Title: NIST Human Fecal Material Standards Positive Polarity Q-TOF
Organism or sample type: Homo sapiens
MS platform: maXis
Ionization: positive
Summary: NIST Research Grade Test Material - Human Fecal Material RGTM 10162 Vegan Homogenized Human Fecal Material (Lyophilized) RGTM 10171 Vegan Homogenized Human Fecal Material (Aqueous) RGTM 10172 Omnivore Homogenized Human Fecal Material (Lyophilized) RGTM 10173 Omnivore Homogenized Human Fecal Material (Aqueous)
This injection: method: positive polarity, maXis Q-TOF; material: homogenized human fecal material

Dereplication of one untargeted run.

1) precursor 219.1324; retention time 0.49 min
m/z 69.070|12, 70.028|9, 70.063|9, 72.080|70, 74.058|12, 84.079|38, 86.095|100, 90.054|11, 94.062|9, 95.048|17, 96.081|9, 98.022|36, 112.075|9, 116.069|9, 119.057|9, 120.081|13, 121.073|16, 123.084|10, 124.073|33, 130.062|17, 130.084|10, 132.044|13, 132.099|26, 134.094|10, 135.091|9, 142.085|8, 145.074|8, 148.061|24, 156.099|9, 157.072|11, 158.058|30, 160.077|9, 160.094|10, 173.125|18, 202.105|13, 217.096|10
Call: C9H19N2O4+; most likely C9H18N2O4 as [M+H]+. No structure assigned. Class: Carboxylic acids and derivatives.
Assigned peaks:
  69.070 C5H9+ (loss of C4H10N2O4)
  70.028 C3H4NO+ (loss of C6H15NO3)
  72.080 C4H10N+ (loss of C5H9NO4)
  74.058 C3H8NO+ (loss of C6H11NO3)
  84.079 C5H10N+ (loss of C4H9NO4)
  86.095 C5H12N+ (loss of C4H7NO4)
  90.054 C3H8NO2+ (loss of C6H11NO2)
  95.048 C6H7O+ (loss of C3H12N2O3)
  98.022 C4H4NO2+ (loss of C5H15NO2)
  112.075 C6H10NO+ (loss of C3H9NO3)
  116.069 C5H10NO2+ (loss of C4H9NO2)
  130.084 C6H12NO2+ (loss of C3H7NO2)
  132.099 C6H14NO2+ (loss of C3H5NO2)
  135.091 C8H11N2+ (loss of CH8O4)
  142.085 C7H12NO2+ (loss of C2H7NO2)
  156.099 C8H14NO2+ (loss of CH5NO2)
  160.094 C7H14NO3+ (loss of C2H5NO)
  173.125 C8H17N2O2+ (loss of CH2O2)
  202.105 C9H16NO4+ (loss of NH3)

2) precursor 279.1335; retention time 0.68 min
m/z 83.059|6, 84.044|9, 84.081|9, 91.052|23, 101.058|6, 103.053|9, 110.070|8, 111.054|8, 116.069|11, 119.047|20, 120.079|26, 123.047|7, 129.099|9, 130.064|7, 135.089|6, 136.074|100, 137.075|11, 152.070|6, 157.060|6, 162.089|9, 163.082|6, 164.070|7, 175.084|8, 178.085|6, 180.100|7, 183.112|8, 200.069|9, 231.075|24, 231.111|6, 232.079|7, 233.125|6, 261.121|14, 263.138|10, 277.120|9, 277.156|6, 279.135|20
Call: Best ion formula, uncertain: C14H19N2O4+. Class: Carboxylic acids and derivatives.
Assigned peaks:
  83.059 C4H7N2+ (loss of C10H12O4)
  84.044 C4H6NO+ (loss of C10H13NO3)
  84.081 C5H10N+ (loss of C9H9NO4)
  91.052 C7H7+ (loss of C7H12N2O4)
  101.058 C5H9O2+ (loss of C9H10N2O2)
  103.053 C8H7+ (loss of C6H12N2O4)
  111.054 C5H7N2O+ (loss of C9H12O3)
  116.069 C5H10NO2+ (loss of C9H9NO2)
  119.047 C8H7O+ (loss of C6H12N2O3)
  120.079 C8H10N+ (loss of C6H9NO4)
  130.064 C9H8N+ (loss of C5H11NO4)
  136.074 C8H10NO+ (loss of C6H9NO3)
  152.070 C8H10NO2+ (loss of C6H9NO2)
  157.060 C6H9N2O3+ (loss of C8H10O)
  162.089 C10H12NO+ (loss of C4H7NO3)
  164.070 C9H10NO2+ (loss of C5H9NO2)
  175.084 C10H11N2O+ (loss of C4H8O3)
  178.085 C10H12NO2+ (loss of C4H7NO2)
  180.100 C10H14NO2+ (loss of C4H5NO2)
  183.112 C9H15N2O2+ (loss of C5H4O2)
  200.069 C12H10NO2+ (loss of C2H9NO2)
  231.075 C12H11N2O3+ (loss of C2H8O)
  231.111 C13H15N2O2+ (loss of CH4O2)
  233.125 C13H17N2O2+ (loss of CH2O2)
  261.121 C14H17N2O3+ (loss of H2O)

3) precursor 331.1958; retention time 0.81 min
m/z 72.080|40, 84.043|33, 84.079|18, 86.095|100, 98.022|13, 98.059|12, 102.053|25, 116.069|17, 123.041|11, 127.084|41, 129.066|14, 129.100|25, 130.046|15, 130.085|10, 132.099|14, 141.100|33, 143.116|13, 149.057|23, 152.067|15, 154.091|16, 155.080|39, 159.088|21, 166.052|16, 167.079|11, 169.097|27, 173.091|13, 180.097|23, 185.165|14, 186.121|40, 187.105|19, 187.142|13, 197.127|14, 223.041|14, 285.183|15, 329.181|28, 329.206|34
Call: C14H27N4O5+; most likely C14H26N4O5 as [M+H]+. No structure assigned.
Assigned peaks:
  72.080 C4H10N+
  84.043 C4H6NO+
  84.079 C5H10N+
  86.095 C5H12N+
  98.022 C4H4NO2+
  98.059 C5H8NO+
  116.069 C5H10NO2+
  127.084 C6H11N2O+
  129.066 C5H9N2O2+
  129.100 C6H13N2O+
  130.085 C6H12NO2+
  141.100 C7H13N2O+ (loss of C7H14N2O4)
  143.116 C7H15N2O+ (loss of C7H12N2O4)
  149.057 C9H9O2+ (loss of C5H18N4O3)
  155.080 C7H11N2O2+ (loss of C7H16N2O3)
  167.079 C8H11N2O2+ (loss of C6H16N2O3)
  173.091 C7H13N2O3+ (loss of C7H14N2O2)
  186.121 C8H16N3O2+ (loss of C6H11NO3)
  187.105 C8H15N2O3+ (loss of C6H12N2O2)
  187.142 C9H19N2O2+ (loss of C5H8N2O3)
  197.127 C10H17N2O2+ (loss of C4H10N2O3)

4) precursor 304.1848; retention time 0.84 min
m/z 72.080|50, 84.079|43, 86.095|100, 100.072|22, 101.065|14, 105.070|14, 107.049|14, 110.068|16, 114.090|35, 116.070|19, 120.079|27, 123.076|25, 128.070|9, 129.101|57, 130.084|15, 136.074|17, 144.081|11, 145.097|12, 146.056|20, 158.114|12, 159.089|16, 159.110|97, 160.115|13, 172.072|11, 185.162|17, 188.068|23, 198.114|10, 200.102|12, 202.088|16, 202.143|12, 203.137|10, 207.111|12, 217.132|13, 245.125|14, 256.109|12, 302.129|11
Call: C13H26N3O5+; most likely C13H25N3O5 as [M+H]+. No structure assigned.
Assigned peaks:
  72.080 C4H10N+
  84.079 C5H10N+
  86.095 C5H12N+
  105.070 C8H9+ (loss of C5H17N3O5)
  107.049 C7H7O+ (loss of C6H19N3O4)
  114.090 C6H12NO+ (loss of C7H14N2O4)
  116.070 C5H10NO2+ (loss of C8H16N2O3)
  120.079 C8H10N+ (loss of C5H16N2O5)
  123.076 C3H11N2O3+ (loss of C10H15NO2)
  128.070 C6H10NO2+ (loss of C7H16N2O3)
  129.101 C6H13N2O+ (loss of C7H13NO4)
  130.084 C6H12NO2+ (loss of C7H14N2O3)
  136.074 C8H10NO+ (loss of C5H16N2O4)
  145.097 C6H13N2O2+ (loss of C7H13NO3)
  159.089 C10H11N2+ (loss of C3H15NO5)
  159.110 C7H15N2O2+ (loss of C6H11NO3)
  185.162 C10H21N2O+ (loss of C3H5NO4)
  202.143 C10H20NO3+ (loss of C3H6N2O2)
  203.137 C9H19N2O3+ (loss of C4H7NO2)
  207.111 C11H15N2O2+ (loss of C2H11NO3)

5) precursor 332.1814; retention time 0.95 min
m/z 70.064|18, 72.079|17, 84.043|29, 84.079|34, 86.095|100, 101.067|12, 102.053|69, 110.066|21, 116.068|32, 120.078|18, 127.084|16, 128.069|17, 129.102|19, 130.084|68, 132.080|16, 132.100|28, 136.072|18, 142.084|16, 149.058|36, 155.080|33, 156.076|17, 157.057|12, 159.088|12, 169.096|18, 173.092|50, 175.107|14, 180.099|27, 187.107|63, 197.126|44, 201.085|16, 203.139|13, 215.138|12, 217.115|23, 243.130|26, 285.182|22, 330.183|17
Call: C14H26N3O6+; most likely C14H25N3O6 as [M+H]+. No structure assigned.
Structure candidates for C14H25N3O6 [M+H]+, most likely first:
  8% Glu-Ala-Ile, CCC(C)C(NC(=O)C(C)NC(=O)C(N)CCC(=O)O)C(=O)O
  3% Glu-Ala-Leu, CC(C)CC(NC(=O)C(C)NC(=O)C(N)CCC(=O)O)C(=O)O
  89% something else
Assigned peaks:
  70.064 C4H8N+
  72.079 C4H10N+
  84.043 C4H6NO+
  84.079 C5H10N+
  86.095 C5H12N+
  102.053 C4H8NO2+
  116.068 C5H10NO2+
  120.078 C8H10N+
  127.084 C6H11N2O+
  128.069 C6H10NO2+
  129.102 C6H13N2O+
  130.084 C6H12NO2+
  132.080 C9H10N+
  132.100 C6H14NO2+
  142.084 C7H12NO2+ (loss of C7H14N2O4)
  149.058 C9H9O2+ (loss of C5H17N3O4)
  155.080 C7H11N2O2+ (loss of C7H15NO4)
  156.076 C6H10N3O2+ (loss of C8H16O4)
  169.096 C8H13N2O2+ (loss of C6H13NO4)
  173.092 C7H13N2O3+ (loss of C7H13NO3)
  175.107 C7H15N2O3+ (loss of C7H11NO3)
  180.099 C10H14NO2+ (loss of C4H12N2O4)
  187.107 C8H15N2O3+ (loss of C6H11NO3)
  197.126 C10H17N2O2+ (loss of C4H9NO4)
  201.085 C8H13N2O4+ (loss of C6H13NO2)
  215.138 C10H19N2O3+ (loss of C4H7NO3)
  217.115 C9H17N2O4+ (loss of C5H9NO2)
  243.130 C11H19N2O4+ (loss of C3H7NO2)

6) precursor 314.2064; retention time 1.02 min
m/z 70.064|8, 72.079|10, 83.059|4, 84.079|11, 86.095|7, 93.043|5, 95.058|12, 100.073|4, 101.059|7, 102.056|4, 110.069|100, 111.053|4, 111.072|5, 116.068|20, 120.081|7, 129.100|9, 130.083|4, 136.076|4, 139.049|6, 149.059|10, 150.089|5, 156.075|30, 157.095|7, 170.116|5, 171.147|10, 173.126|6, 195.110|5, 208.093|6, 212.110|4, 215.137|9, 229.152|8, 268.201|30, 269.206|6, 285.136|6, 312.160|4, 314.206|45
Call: Ion formula C15H28N3O4+; adduct and structure open. Class: Carboxylic acids and derivatives.
Assigned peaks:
  70.064 C4H8N+
  72.079 C4H10N+
  84.079 C5H10N+
  86.095 C5H12N+
  93.043 C5H5N2+
  95.058 C5H7N2+
  100.073 C5H10NO+
  101.059 C5H9O2+
  110.069 C5H8N3+
  111.053 C5H7N2O+
  116.068 C5H10NO2+ (loss of C10H18N2O2)
  120.081 C8H10N+ (loss of C7H18N2O4)
  129.100 C6H13N2O+ (loss of C9H15NO3)
  139.049 C6H7N2O2+ (loss of C9H21NO2)
  149.059 C9H9O2+ (loss of C6H19N3O2)
  150.089 C9H12NO+ (loss of C6H16N2O3)
  156.075 C6H10N3O2+ (loss of C9H18O2)
  157.095 C7H13N2O2+ (loss of C8H15NO2)
  170.116 C9H16NO2+ (loss of C6H12N2O2)
  171.147 C9H19N2O+ (loss of C6H9NO3)
  173.126 C8H17N2O2+ (loss of C7H11NO2)
  195.110 C10H15N2O2+ (loss of C5H13NO2)
  215.137 C10H19N2O3+ (loss of C5H9NO)
  229.152 C11H21N2O3+ (loss of C4H7NO)
  268.201 C14H26N3O2+ (loss of CH2O2)
  314.206 C15H28N3O4+ precursor

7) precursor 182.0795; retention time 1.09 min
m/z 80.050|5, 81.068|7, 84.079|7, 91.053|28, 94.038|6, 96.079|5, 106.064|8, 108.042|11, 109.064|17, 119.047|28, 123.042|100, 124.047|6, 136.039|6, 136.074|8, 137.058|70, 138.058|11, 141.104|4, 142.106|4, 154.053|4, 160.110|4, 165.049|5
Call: Ion formula C9H12NO3+; adduct and structure open.
Assigned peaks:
  80.050 C5H6N+ (loss of C4H6O3)
  81.068 C6H9+ (loss of C3H3NO3)
  84.079 C5H10N+ (loss of C4H2O3)
  91.053 C7H7+ (loss of C2H5NO3)
  96.079 C6H10N+ (loss of C3H2O3)
  106.064 C7H8N+ (loss of C2H4O3)
  109.064 C7H9O+ (loss of C2H3NO2)
  119.047 C8H7O+ (loss of CH5NO2)
  123.042 C7H7O2+ (loss of C2H5NO)
  136.074 C8H10NO+ (loss of CH2O2)
  137.058 C8H9O2+ (loss of CH3NO)

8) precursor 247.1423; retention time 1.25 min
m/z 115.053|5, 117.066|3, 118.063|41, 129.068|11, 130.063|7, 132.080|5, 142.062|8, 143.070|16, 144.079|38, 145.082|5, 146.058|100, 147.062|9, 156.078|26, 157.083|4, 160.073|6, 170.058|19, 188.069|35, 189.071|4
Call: Ion formula C14H19N2O2+; adduct and structure open. Class: Carboxylic acids and derivatives.
Assigned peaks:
  115.053 C9H7+ (loss of C5H12N2O2)
  118.063 C8H8N+ (loss of C6H11NO2)
  129.068 C10H9+ (loss of C4H10N2O2)
  130.063 C9H8N+ (loss of C5H11NO2)
  132.080 C9H10N+ (loss of C5H9NO2)
  142.062 C10H8N+ (loss of C4H11NO2)
  144.079 C10H10N+ (loss of C4H9NO2)
  146.058 C9H8NO+ (loss of C5H11NO)
  156.078 C11H10N+ (loss of C3H9NO2)
  160.073 C10H10NO+ (loss of C4H9NO)
  170.058 C11H8NO+ (loss of C3H11NO)
  188.069 C11H10NO2+ (loss of C3H9N)

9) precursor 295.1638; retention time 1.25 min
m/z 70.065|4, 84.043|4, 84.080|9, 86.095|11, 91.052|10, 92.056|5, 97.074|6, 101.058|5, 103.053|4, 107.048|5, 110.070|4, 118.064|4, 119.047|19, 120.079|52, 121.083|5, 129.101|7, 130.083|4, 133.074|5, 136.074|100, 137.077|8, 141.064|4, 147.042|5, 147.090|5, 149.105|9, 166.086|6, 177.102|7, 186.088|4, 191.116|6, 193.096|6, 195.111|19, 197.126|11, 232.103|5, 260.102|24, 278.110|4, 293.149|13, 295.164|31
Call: Level 3: C15H22N2O4 | [M+H]+ | H-Tyr-Ile-OH or isomer | CCC(C)C(NC(=O)C(N)Cc1ccc(O)cc1)C(=O)O Alternative with the same formula: H-Tyr-Leu-OH (CC(C)CC(NC(=O)C(N)Cc1ccc(O)cc1)C(=O)O). Belongs to Carboxylic acids and derivatives.
Assigned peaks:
  70.065 C4H8N+
  84.080 C5H10N+
  86.095 C5H12N+
  91.052 C7H7+
  101.058 C5H9O2+ (loss of C10H14N2O2)
  107.048 C7H7O+ (loss of C8H16N2O3)
  118.064 C8H8N+ (loss of C7H15NO4)
  119.047 C8H7O+ (loss of C7H16N2O3)
  120.079 C8H10N+ (loss of C7H13NO4)
  129.101 C6H13N2O+ (loss of C9H10O3)
  133.074 C8H9N2+ (loss of C7H14O4)
  136.074 C8H10NO+ (loss of C7H13NO3)
  147.042 C9H7O2+ (loss of C6H16N2O2)
  195.111 C10H15N2O2+ (loss of C5H8O2)
  197.126 C10H17N2O2+ (loss of C5H6O2)
  295.164 C15H23N2O4+ precursor

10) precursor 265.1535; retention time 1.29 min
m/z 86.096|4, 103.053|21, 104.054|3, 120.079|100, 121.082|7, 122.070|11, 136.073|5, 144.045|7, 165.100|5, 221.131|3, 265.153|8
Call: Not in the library, but it fragments like Phe-C4:0 (CCCC(=O)NC(Cc1ccccc1)C(=O)O) offset by +29.0265 = +CH3N. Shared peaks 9, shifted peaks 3. So [M+H]+ of C14H20N2O3. The scaffold is a hypothesis.
Assigned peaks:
  103.053 C8H7+ (loss of C6H14N2O3)
  120.079 C8H10N+ (loss of C6H11NO3)
  136.073 C8H10NO+ (loss of C6H11NO2)
  165.100 C9H13N2O+ (loss of C5H8O2)
  265.153 C14H21N2O3+ precursor

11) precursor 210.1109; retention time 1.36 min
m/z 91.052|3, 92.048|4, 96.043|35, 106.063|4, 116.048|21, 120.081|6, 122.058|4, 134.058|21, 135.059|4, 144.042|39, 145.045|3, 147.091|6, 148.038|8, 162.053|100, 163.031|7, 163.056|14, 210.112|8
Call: Ion formula C11H16NO3+; adduct and structure open.
Assigned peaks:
  92.048 C6H6N+ (loss of C5H10O3)
  96.043 C5H6NO+ (loss of C6H10O2)
  116.048 C8H6N+ (loss of C3H10O3)
  120.081 C8H10N+ (loss of C3H6O3)
  134.058 C8H8NO+ (loss of C3H8O2)
  144.042 C9H6NO+ (loss of C2H10O2)
  148.038 C8H6NO2+ (loss of C3H10O)
  162.053 C9H8NO2+ (loss of C2H8O)
  210.112 C11H16NO3+ precursor

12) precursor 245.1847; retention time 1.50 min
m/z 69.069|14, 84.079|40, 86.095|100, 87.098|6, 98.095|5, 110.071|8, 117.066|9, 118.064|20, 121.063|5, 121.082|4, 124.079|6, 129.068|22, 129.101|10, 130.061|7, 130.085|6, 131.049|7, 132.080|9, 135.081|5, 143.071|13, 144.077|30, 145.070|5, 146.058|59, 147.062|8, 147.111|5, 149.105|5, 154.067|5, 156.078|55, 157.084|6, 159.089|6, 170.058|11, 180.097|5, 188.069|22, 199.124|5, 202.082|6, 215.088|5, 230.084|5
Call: C12H25N2O3+; most likely C12H24N2O3 as [M+H]+. No structure assigned. Class: Carboxylic acids and derivatives.
Assigned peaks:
  69.069 C5H9+ (loss of C7H16N2O3)
  84.079 C5H10N+ (loss of C7H15NO3)
  86.095 C5H12N+ (loss of C7H13NO3)
  98.095 C6H12N+ (loss of C6H13NO3)
  117.066 C4H9N2O2+ (loss of C8H16O)
  118.064 C8H8N+ (loss of C4H17NO3)
  121.063 C8H9O+ (loss of C4H16N2O2)
  129.068 C10H9+ (loss of C2H16N2O3)
  129.101 C6H13N2O+ (loss of C6H12O2)
  130.085 C6H12NO2+ (loss of C6H13NO)
  131.049 C9H7O+ (loss of C3H18N2O2)
  132.080 C9H10N+ (loss of C3H15NO3)
  147.111 C6H15N2O2+ (loss of C6H10O)
  149.105 C9H13N2+ (loss of C3H12O3)
  157.084 C8H13O3+ (loss of C4H12N2)

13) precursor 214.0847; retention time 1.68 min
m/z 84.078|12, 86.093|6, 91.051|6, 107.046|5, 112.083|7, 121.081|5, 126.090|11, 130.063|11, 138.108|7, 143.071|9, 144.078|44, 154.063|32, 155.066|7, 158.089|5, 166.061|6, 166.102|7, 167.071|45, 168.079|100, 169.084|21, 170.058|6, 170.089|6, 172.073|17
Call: C13H12NO2+; most likely C13H11NO2 as [M+H]+. No structure assigned.
Structure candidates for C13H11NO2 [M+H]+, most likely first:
  7% 5-(1H-indol-3-yl)penta-2,4-dienoic acid, O=C(O)C=CC=Cc1c[nH]c2ccccc12
  5% 2-(3H-pyrrolo[1,2-a]indol-3-yl)acetic acid, O=C(O)CC1C=Cn2c1cc1ccccc12
  88% something else
Assigned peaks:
  130.063 C9H8N+ (loss of C4H4O2)
  144.078 C10H10N+ (loss of C3H2O2)
  154.063 C11H8N+ (loss of C2H4O2)
  168.079 C12H10N+ (loss of CH2O2)
  170.058 C11H8NO+ (loss of C2H4O)
  172.073 C11H10NO+ (loss of C2H2O)

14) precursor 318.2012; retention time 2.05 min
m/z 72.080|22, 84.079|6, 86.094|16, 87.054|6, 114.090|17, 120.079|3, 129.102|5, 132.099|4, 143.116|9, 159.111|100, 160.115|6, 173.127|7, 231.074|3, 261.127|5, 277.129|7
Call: C14H28N3O5+; most likely C14H27N3O5 as [M+H]+. No structure assigned. Class: Carboxylic acids and derivatives.
Structure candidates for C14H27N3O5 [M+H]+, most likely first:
  8% Ser-Val-Leu, CC(C)CC(NC(=O)C(NC(=O)C(N)CO)C(C)C)C(=O)O
  5% Ser-Val-Ile, CCC(C)C(NC(=O)C(NC(=O)C(N)CO)C(C)C)C(=O)O
  3% Ser-Leu-Val, CC(C)CC(NC(=O)C(N)CO)C(=O)NC(C(=O)O)C(C)C
  84% something else
Assigned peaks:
  72.080 C4H10N+
  84.079 C5H10N+
  86.094 C5H12N+
  87.054 C3H7N2O+
  114.090 C6H12NO+
  129.102 C6H13N2O+ (loss of C8H15NO4)
  143.116 C7H15N2O+ (loss of C7H13NO4)
  159.111 C7H15N2O2+ (loss of C7H13NO3)
  173.127 C8H17N2O2+ (loss of C6H11NO3)

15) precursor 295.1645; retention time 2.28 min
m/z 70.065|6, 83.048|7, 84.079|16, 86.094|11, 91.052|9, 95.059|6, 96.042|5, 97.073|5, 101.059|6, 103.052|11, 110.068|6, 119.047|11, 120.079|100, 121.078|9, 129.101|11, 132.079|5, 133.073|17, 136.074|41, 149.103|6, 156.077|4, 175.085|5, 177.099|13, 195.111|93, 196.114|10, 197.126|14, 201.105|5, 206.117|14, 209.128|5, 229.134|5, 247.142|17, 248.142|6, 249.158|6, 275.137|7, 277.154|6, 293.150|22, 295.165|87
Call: Unknown.

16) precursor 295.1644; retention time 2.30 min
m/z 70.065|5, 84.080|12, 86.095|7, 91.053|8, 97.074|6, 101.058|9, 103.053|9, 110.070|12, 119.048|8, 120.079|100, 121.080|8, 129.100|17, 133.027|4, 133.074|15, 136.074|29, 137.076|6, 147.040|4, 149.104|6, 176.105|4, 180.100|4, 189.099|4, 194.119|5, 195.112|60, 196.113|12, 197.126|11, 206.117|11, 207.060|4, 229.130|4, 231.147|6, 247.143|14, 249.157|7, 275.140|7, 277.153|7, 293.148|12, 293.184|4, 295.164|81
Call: C15H23N2O4+; most likely C15H22N2O4 as [M+H]+. No structure assigned. Class: Carboxylic acids and derivatives.
Assigned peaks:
  70.065 C4H8N+
  84.080 C5H10N+
  86.095 C5H12N+
  91.053 C7H7+
  97.074 C5H9N2+ (loss of C10H14O4)
  101.058 C5H9O2+ (loss of C10H14N2O2)
  103.053 C8H7+ (loss of C7H16N2O4)
  119.048 C8H7O+ (loss of C7H16N2O3)
  120.079 C8H10N+ (loss of C7H13NO4)
  129.100 C6H13N2O+ (loss of C9H10O3)
  133.074 C8H9N2+ (loss of C7H14O4)
  136.074 C8H10NO+ (loss of C7H13NO3)
  180.100 C10H14NO2+ (loss of C5H9NO2)
  195.112 C10H15N2O2+ (loss of C5H8O2)
  197.126 C10H17N2O2+ (loss of C5H6O2)
  206.117 C12H16NO2+ (loss of C3H7NO2)
  229.130 C14H17N2O+ (loss of CH6O3)
  231.147 C14H19N2O+ (loss of CH2O2 + H2O)
  247.143 C14H19N2O2+ (loss of CH4O2)
  249.157 C14H21N2O2+ (loss of CH2O2)
  277.153 C15H21N2O3+ (loss of H2O)
  295.164 C15H23N2O4+ precursor

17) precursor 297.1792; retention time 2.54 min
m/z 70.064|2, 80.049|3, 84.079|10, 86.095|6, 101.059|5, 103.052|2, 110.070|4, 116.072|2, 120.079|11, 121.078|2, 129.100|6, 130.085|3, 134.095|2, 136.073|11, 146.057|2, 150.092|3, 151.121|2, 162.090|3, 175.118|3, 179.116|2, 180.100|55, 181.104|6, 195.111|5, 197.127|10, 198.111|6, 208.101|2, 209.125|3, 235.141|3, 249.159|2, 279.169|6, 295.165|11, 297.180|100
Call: Ion formula C15H25N2O4+; adduct and structure open.
Assigned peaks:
  70.064 C4H8N+
  80.049 C5H6N+
  84.079 C5H10N+
  86.095 C5H12N+
  101.059 C5H9O2+ (loss of C10H16N2O2)
  120.079 C8H10N+ (loss of C7H15NO4)
  129.100 C6H13N2O+ (loss of C9H12O3)
  130.085 C6H12NO2+ (loss of C9H13NO2)
  134.095 C9H12N+ (loss of C6H13NO4)
  136.073 C8H10NO+ (loss of C7H15NO3)
  146.057 C9H8NO+ (loss of C6H17NO3)
  151.121 C9H15N2+ (loss of C6H10O4)
  162.090 C10H12NO+ (loss of C5H13NO3)
  179.116 C10H15N2O+ (loss of C5H10O3)
  180.100 C10H14NO2+ (loss of C5H11NO2)
  195.111 C10H15N2O2+ (loss of C5H10O2)
  197.127 C10H17N2O2+ (loss of C5H8O2)
  198.111 C10H16NO3+ (loss of C5H9NO)
  209.125 C11H17N2O2+ (loss of C4H8O2)
  235.141 C13H19N2O2+ (loss of C2H6O2)
  249.159 C14H21N2O2+ (loss of CH4O2)
  279.169 C15H23N2O3+ (loss of H2O)
  297.180 C15H25N2O4+ precursor

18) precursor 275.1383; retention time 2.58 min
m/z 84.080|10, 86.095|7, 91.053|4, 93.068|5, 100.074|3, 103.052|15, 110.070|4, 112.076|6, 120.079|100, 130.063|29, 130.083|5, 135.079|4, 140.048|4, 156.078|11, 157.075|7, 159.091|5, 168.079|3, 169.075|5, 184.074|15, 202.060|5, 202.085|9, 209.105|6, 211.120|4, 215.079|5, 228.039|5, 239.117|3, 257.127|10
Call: C15H19N2O3+; most likely C15H18N2O3 as [M+H]+. No structure assigned.
Assigned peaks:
  84.080 C5H10N+ (loss of C10H9NO3)
  86.095 C5H12N+ (loss of C10H7NO3)
  93.068 C7H9+ (loss of C8H10N2O3)
  103.052 C8H7+ (loss of C7H12N2O3)
  120.079 C8H10N+ (loss of C7H9NO3)
  130.063 C9H8N+ (loss of C6H11NO3)
  140.048 C10H6N+ (loss of C5H13NO3)
  156.078 C11H10N+ (loss of C4H9NO3)
  157.075 C10H9N2+ (loss of C5H10O3)
  159.091 C10H11N2+ (loss of C5H8O3)
  169.075 C11H9N2+ (loss of C4H10O3)
  184.074 C12H10NO+ (loss of C3H9NO2)
  202.085 C12H12NO2+ (loss of C3H7NO)
  209.105 C14H13N2+ (loss of CH6O3)
  215.079 C12H11N2O2+ (loss of C3H8O)
  257.127 C15H17N2O2+ (loss of H2O)
